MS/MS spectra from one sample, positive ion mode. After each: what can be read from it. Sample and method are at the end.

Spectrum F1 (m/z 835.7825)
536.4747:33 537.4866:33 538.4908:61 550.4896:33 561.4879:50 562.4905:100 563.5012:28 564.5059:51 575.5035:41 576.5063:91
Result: Unknown. Retention time: 619 s.

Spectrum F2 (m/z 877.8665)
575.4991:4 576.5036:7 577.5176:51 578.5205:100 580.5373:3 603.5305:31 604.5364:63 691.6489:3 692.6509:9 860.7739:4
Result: Not annotated. Retention time: 704 s.

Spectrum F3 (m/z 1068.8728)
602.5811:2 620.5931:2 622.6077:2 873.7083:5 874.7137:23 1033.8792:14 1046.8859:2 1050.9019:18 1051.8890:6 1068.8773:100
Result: Not annotated. Retention time: 585 s.

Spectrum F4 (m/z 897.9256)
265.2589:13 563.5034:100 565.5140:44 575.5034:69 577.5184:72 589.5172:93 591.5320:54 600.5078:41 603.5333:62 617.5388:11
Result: Unknown. Retention time: 632 s.

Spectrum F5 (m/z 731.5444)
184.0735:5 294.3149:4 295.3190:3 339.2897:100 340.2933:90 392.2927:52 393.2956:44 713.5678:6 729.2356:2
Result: No confident match or formula. Retention time: 667 s.

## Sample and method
Organism or sample type: Mus musculus
Material: sciatic nerve
Method: QTOF positive mode
Strain: BTBR
Treatment: high-fat diet (54% kcal lard)
Genotype: wild type
Time: 36 weeks of age
Dataset: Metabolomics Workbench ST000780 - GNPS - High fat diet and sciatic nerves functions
Keywords: Metabolomics Workbench, ST000780, MS analysis
